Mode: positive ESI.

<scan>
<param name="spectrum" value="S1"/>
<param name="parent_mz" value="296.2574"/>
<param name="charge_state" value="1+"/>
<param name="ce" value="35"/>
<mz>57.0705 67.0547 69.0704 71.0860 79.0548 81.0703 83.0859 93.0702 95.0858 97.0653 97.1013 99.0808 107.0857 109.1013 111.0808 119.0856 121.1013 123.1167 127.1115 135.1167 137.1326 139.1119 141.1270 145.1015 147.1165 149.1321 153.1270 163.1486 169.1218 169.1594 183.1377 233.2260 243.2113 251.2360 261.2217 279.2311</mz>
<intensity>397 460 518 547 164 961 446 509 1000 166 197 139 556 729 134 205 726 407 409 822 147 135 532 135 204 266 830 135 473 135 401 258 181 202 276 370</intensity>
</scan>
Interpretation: The ion is C18H34NO2+. RT 102 s.
Fragment ions: 279.2311 C18H31O2+ | 261.2217 C18H29O+ | 251.2360 C17H31O+ | 243.2113 C18H27+ | 233.2260 C17H29+ | 183.1377 C11H19O2+ | 169.1594 C11H21O+ | 169.1218 C10H17O2+ | 163.1486 C12H19+ | 153.1270 C10H17O+ | 149.1321 C11H17+ | 147.1165 C11H15+ | 145.1015 C11H13+ | 141.1270 C9H17O+ | 139.1119 C9H15O+ | 137.1326 C10H17+ | 135.1167 C10H15+ | 127.1115 C8H15O+ | 123.1167 C9H15+ | 121.1013 C9H13+ | 119.0856 C9H11+ | 111.0808 C7H11O+ | 109.1013 C8H13+ | 107.0857 C8H11+ | 99.0808 C6H11O+ | 97.1013 C7H13+ | 97.0653 C6H9O+ | 95.0858 C7H11+ | 93.0702 C7H9+ | 83.0859 C6H11+ | 81.0703 C6H9+ | 79.0548 C6H7+ | 71.0860 C5H11+ | 69.0704 C5H9+ | 67.0547 C5H7+ | 57.0705 C4H9+

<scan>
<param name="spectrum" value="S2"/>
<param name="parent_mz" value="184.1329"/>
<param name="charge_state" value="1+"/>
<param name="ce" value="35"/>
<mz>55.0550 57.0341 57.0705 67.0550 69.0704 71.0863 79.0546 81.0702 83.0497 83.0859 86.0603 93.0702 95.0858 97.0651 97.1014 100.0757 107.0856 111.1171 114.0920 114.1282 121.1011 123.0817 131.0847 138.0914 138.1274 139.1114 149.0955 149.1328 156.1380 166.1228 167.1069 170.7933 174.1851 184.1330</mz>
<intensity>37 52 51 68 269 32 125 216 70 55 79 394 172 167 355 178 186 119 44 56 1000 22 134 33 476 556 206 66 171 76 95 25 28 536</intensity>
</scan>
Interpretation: The ion is C10H18NO2+. RT 122 s.
Fragment ions: 184.1330 C10H18NO2+ precursor | 167.1069 C10H15O2+ | 166.1228 C10H16NO+ | 156.1380 C9H18NO+ | 149.0955 C10H13O+ | 139.1114 C9H15O+ | 138.1274 C9H16N+ | 131.0847 C10H11+ | 121.1011 C9H13+ | 114.1282 C7H16N+ | 114.0920 C6H12NO+ | 111.1171 C8H15+ | 107.0856 C8H11+ | 100.0757 C5H10NO+ | 97.1014 C7H13+ | 97.0651 C6H9O+ | 95.0858 C7H11+ | 93.0702 C7H9+ | 86.0603 C4H8NO+ | 83.0859 C6H11+ | 83.0497 C5H7O+ | 81.0702 C6H9+ | 79.0546 C6H7+ | 69.0704 C5H9+ | 67.0550 C5H7+ | 57.0705 C4H9+ | 57.0341 C3H5O+

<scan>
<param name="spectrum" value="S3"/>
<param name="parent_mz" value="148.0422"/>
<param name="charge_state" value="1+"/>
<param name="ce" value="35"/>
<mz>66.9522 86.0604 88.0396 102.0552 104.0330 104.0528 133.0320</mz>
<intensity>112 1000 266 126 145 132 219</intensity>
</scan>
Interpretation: The ion is C5H10NO2S+. RT 144 s.
Fragment ions: 104.0528 C4H10NS+ | 102.0552 C4H8NO2+ | 88.0396 C3H6NO2+ | 86.0604 C4H8NO+

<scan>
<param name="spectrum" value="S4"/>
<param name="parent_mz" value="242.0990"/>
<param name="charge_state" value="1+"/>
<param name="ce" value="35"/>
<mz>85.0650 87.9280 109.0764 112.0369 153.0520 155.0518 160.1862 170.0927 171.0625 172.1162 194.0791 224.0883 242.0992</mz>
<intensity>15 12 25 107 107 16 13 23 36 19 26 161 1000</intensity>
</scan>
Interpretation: C9H17NO5, seen as [M+Na]+. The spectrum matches pantothenic acid, CC(C)(CO)C(O)C(=O)NCCC(=O)O (MSI level 2). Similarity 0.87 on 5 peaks. RT 182 s.
Fragment ions: 242.0992 C9H17NNaO5+ precursor | 224.0883 C9H15NNaO4+ | 194.0791 C8H13NNaO3+ | 171.0625 C6H12NaO4+ | 153.0520 C6H10NaO3+ | 112.0369 C3H7NNaO2+

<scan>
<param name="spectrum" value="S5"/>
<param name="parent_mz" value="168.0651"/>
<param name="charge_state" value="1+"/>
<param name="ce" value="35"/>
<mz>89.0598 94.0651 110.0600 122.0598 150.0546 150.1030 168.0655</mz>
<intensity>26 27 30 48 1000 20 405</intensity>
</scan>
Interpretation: Likely formula C8H9NO3 ([M+H]+, ion C8H10NO3+). RT 186 s.
Fragment ions: 168.0655 C8H10NO3+ precursor | 150.0546 C8H8NO2+ | 122.0598 C7H8NO+
Possible structures for C8H9NO3 [M+H]+ (probability): Pyridoxal, Cc1ncc(CO)c(C=O)c1O, p=15% | something else, p=85%

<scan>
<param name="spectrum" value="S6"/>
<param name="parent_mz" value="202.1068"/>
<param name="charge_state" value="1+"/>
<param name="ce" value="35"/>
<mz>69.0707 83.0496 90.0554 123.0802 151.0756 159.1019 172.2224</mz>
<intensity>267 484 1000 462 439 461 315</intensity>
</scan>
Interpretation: The ion is C9H16NO4+. RT 195 s.
Fragment ions: 159.1019 C8H15O3+ | 123.0802 C8H11O+ | 90.0554 C3H8NO2+ | 83.0496 C5H7O+ | 69.0707 C5H9+

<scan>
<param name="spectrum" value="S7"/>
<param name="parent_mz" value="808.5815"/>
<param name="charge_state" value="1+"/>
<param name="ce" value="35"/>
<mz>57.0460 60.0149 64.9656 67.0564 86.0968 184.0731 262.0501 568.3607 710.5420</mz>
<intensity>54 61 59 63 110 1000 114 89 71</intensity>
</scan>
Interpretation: phosphatidylcholine; PC 38:5; C46H82NO8P; [M+H]+. RT 224 s.
Fragment ions: 184.0731 C5H15NO4P+ | 86.0968 C5H12N+

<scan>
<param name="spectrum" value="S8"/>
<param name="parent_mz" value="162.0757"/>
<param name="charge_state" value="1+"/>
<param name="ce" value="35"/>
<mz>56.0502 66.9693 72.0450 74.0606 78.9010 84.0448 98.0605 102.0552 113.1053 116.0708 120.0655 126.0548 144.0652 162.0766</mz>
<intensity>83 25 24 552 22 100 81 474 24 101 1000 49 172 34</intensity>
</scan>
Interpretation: Likely formula C6H11NO4 ([M+H]+, ion C6H12NO4+). RT 247 s.
Fragment ions: 162.0766 C6H12NO4+ precursor | 144.0652 C6H10NO3+ | 126.0548 C6H8NO2+ | 120.0655 C4H10NO3+ | 116.0708 C5H10NO2+ | 102.0552 C4H8NO2+ | 98.0605 C5H8NO+ | 84.0448 C4H6NO+ | 74.0606 C3H8NO+ | 56.0502 C3H6N+
Possible structures for C6H11NO4 [M+H]+ (probability): N-acetyl-threonine, CC(=O)NC(C(=O)O)C(C)O, p=35% | something else, p=65%

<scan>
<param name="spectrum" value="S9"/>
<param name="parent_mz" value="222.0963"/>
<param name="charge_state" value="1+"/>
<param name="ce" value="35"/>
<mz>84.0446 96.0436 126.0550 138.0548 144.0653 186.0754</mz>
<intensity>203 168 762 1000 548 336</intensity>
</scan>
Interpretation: C8H15NO6, seen as [M+H]+. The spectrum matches N-acetylglucosamine, CC(O)=NC1C(O)OC(CO)C(O)C1O (MSI level 2). The isomer N-Acetyl-D-Mannosamine (CC(=O)NC(C=O)C(O)C(O)C(O)CO) fits about as well. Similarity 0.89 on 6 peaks. RT 349 s.
Fragment ions: 186.0754 C8H12NO4+ | 144.0653 C6H10NO3+ | 138.0548 C7H8NO2+ | 126.0550 C6H8NO2+ | 96.0436 C5H6NO+ | 84.0446 C4H6NO+

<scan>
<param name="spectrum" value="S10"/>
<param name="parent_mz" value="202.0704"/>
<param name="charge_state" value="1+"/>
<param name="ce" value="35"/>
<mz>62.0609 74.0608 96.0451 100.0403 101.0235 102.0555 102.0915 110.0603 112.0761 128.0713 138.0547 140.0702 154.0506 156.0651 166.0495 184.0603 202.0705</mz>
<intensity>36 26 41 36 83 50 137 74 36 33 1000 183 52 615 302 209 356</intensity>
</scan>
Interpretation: The ion is C8H12NO5+. Class: Carboxylic acids and derivatives. RT 390 s.
Fragment ions: 202.0705 C8H12NO5+ precursor | 184.0603 C8H10NO4+ | 166.0495 C8H8NO3+ | 156.0651 C7H10NO3+ | 154.0506 C7H8NO3+ | 140.0702 C7H10NO2+ | 138.0547 C7H8NO2+ | 110.0603 C6H8NO+ | 102.0915 C5H12NO+ | 102.0555 C4H8NO2+ | 101.0235 C4H5O3+ | 96.0451 C5H6NO+

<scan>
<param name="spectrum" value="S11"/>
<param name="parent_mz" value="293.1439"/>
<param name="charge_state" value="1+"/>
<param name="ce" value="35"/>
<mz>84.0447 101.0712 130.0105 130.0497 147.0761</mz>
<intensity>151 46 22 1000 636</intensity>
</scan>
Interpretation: The ion is C10H21N4O6+. Class: Carboxylic acids and derivatives. RT 447 s.
Fragment ions: 147.0761 C5H11N2O3+ | 130.0497 C5H8NO3+ | 101.0712 C4H9N2O+ | 84.0447 C4H6NO+

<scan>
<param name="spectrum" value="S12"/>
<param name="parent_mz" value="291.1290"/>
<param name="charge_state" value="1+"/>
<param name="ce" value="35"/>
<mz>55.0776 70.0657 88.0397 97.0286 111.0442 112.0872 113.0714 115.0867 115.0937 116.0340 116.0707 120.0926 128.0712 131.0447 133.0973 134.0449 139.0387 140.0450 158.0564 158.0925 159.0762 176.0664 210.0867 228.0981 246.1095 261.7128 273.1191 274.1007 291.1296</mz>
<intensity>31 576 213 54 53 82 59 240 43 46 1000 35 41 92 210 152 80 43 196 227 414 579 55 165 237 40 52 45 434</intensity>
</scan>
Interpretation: C10H18N4O6, seen as [M+H]+; assigned to Argininosuccinic acid, N=C(NCCCC(N)C(=O)O)NC(CC(=O)O)C(=O)O. RT 566 s.
Fragment ions: 291.1296 C10H19N4O6+ precursor | 273.1191 C10H17N4O5+ | 246.1095 C9H16N3O5+ | 228.0981 C9H14N3O4+ | 210.0867 C9H12N3O3+ | 176.0664 C5H10N3O4+ from *NC(=N)NC(CC(=O)O)C(=O)O | 159.0762 C6H11N2O3+ | 158.0925 C6H12N3O2+ from *C(=N)NCCCC(N)C(=O)O | 158.0564 C5H8N3O3+ | 140.0450 C5H6N3O2+ | 139.0387 C7H7O3+ | 134.0449 C4H8NO4+ from *NC(CC(=O)O)C(=O)O | 133.0973 C5H13N2O2+ from *NCCCC(N)C(=O)O | 131.0447 C4H7N2O3+ | 128.0712 C6H10NO2+ | 116.0707 C5H10NO2+ from *CCCC(N)C(=O)O | 116.0340 C4H6NO3+ | 115.0867 C5H11N2O+ | 113.0714 C5H9N2O+ | 112.0872 C5H10N3+ | 111.0442 C6H7O2+ | 97.0286 C5H5O2+ | 88.0397 C3H6NO2+ | 70.0657 C4H8N+
Possible structures for C10H18N4O6 [M+H]+ (probability): Argininosuccinic acid, N=C(NCCCC(N)C(=O)O)NC(CC(=O)O)C(=O)O, p=99% | something else, p=1%

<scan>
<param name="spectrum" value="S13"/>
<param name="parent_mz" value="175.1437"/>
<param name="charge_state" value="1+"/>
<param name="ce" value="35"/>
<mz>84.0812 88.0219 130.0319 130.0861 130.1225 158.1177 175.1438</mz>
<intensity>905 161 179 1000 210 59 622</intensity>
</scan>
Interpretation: Likely formula C8H18N2O2 ([M+H]+, ion C8H19N2O2+). Class: Carboxylic acids and derivatives. RT 588 s.
Fragment ions: 175.1438 C8H19N2O2+ precursor | 158.1177 C8H16NO2+ | 130.1225 C7H16NO+ | 130.0861 C6H12NO2+ | 84.0812 C5H10N+
Possible structures for C8H18N2O2 [M+H]+ (probability): N6,N6-Dimethyllysine, CN(C)CCCCC(N)C(=O)O, p=38% | 2-amino-6-(ethylamino)hexanoic acid, CCNCCCCC(N)C(=O)O, p=5% | something else, p=57%

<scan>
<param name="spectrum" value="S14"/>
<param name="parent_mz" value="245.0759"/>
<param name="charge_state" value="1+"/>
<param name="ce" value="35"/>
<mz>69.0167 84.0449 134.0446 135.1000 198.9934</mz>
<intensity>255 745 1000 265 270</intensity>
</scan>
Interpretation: The ion is C9H13N2O6+. Class: Carboxylic acids and derivatives. RT 624 s.
Fragment ions: 134.0446 C4H8NO4+ | 84.0449 C4H6NO+
Possible structures for C9H12N2O6 [M+H]+ (probability): PyroGlu-Asp, O=C(O)CC(NC(=O)C1CCC(=O)N1)C(=O)O, p=36% | something else, p=64%

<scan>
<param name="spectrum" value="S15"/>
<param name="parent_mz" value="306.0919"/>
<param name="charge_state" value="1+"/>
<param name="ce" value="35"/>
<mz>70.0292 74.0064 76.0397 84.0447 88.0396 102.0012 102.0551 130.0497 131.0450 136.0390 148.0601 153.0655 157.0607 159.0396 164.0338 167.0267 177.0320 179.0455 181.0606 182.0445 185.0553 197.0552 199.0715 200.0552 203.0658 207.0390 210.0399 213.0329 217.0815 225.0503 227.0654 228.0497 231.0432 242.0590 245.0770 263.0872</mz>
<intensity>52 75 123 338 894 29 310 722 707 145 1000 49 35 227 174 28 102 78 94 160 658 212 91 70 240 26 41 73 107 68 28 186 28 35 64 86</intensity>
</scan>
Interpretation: Likely formula C10H15N3O8 ([M+H]+, ion C10H16N3O8+). RT 664 s.
Fragment ions: 263.0872 C9H15N2O7+ | 245.0770 C9H13N2O6+ | 228.0497 C9H10NO6+ | 225.0503 C9H9N2O5+ | 217.0815 C8H13N2O5+ | 210.0399 C9H8NO5+ | 203.0658 C7H11N2O5+ | 200.0552 C8H10NO5+ | 199.0715 C8H11N2O4+ | 197.0552 C8H9N2O4+ | 185.0553 C7H9N2O4+ | 182.0445 C8H8NO4+ | 181.0606 C8H9N2O3+ | 179.0455 C8H7N2O3+ | 164.0338 C8H6NO3+ | 159.0396 C5H7N2O4+ | 153.0655 C7H9N2O2+ | 148.0601 C5H10NO4+ | 136.0390 C7H6NO2+ | 131.0450 C4H7N2O3+ | 130.0497 C5H8NO3+ | 102.0551 C4H8NO2+ | 88.0396 C3H6NO2+ | 84.0447 C4H6NO+ | 76.0397 C2H6NO2+ | 70.0292 C3H4NO+
Possible structures for C10H15N3O8 [M+H]+ (probability): NC(=O)NC(CC(=O)O)C(=O)NC(CCC(=O)O)C(=O)O (in silico), p=23% | something else, p=77%

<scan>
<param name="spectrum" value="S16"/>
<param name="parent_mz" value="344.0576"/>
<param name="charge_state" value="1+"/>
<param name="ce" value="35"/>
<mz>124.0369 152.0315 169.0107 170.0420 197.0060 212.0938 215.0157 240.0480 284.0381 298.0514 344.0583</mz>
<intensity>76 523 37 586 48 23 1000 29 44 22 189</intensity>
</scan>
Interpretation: Likely formula C11H15NO10 ([M+Na]+, ion C11H15NNaO10+). Class: Carboxylic acids and derivatives. RT 764 s.
Fragment ions: 344.0583 C11H15NNaO10+ precursor | 284.0381 C9H11NNaO8+ | 215.0157 C6H8NaO7+ | 197.0060 C6H6NaO6+ | 170.0420 C5H9NNaO4+ | 152.0315 C5H7NNaO3+ | 124.0369 C4H7NNaO2+
Possible structures for C11H15NO10 [M+Na]+ (probability): O=C(O)CCC(NC(=O)CC(O)(CC(=O)O)C(=O)O)C(=O)O, p=16% | O=C(O)CCC(NC(=O)C(O)(CC(=O)O)CC(=O)O)C(=O)O, p=5% | NC(CCC(=O)OC(CC(=O)O)(CC(=O)O)C(=O)O)C(=O)O, p=5% | NC(CCC(=O)O)C(=O)OC(CC(=O)O)(CC(=O)O)C(=O)O, p=4% | something else, p=70%

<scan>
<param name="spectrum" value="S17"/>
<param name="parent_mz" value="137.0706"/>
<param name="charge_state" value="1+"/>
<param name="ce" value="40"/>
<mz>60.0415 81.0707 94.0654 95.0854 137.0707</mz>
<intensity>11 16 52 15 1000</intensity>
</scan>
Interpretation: The ion is C7H9N2O+. RT 791 s.
Fragment ions: 137.0707 C7H9N2O+ precursor | 94.0654 C6H8N+ | 81.0707 C6H9+

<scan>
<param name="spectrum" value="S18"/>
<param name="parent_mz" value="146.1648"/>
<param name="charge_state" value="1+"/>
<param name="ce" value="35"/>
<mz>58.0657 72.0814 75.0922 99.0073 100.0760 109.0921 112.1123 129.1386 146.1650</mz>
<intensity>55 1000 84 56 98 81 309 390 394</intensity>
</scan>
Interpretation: spermidine, C7H19N3, [M+H]+, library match (level 2). SMILES NCCCCNCCCN Regioisomers cannot be ruled out by MS2. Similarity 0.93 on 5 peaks. RT 856 s.
Fragment ions: 146.1650 C7H20N3+ precursor | 129.1386 C7H17N2+ | 75.0922 C3H11N2+ | 72.0814 C4H10N+ from *CCCCN | 58.0657 C3H8N+

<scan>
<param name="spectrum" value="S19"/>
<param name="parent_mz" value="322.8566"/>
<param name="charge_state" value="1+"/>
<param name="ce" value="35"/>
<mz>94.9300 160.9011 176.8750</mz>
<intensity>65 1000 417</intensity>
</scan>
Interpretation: No confident match or formula. RT 1140 s.

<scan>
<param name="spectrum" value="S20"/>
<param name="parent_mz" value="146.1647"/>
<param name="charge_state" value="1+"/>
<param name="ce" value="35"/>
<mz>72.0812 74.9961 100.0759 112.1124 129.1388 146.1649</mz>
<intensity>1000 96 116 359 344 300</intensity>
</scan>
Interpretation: Likely formula C7H19N3 ([M+H]+, ion C7H20N3+). RT 1331 s.
Fragment ions: 146.1649 C7H20N3+ precursor | 129.1388 C7H17N2+ | 72.0812 C4H10N+
Possible structures for C7H19N3 [M+H]+ (probability): spermidine, NCCCCNCCCN, p=30% | N'-(3-aminopropyl)-2-methylpropane-1,3-diamine, CC(CN)CNCCCN, p=5% | something else, p=65%

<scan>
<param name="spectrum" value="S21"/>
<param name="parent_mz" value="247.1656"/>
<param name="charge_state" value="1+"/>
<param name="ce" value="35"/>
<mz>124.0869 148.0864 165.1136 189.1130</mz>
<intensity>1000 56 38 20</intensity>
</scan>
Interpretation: The ion is C12H19N6+. This ion alone may not settle the call. RT 1570 s.
Fragment ions: 148.0864 C8H10N3+ | 124.0869 C6H10N3+

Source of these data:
Sample origin: Mus musculus
MS platform: Thermo Q Exactive Orbitrap
Treatment: 13C-glucose infusion of dam for 3 hours
Material: fetal brain
Genotype: wild type dam
Time: embryonic day 12
Health: normal pregnancy (euglycemic)
Data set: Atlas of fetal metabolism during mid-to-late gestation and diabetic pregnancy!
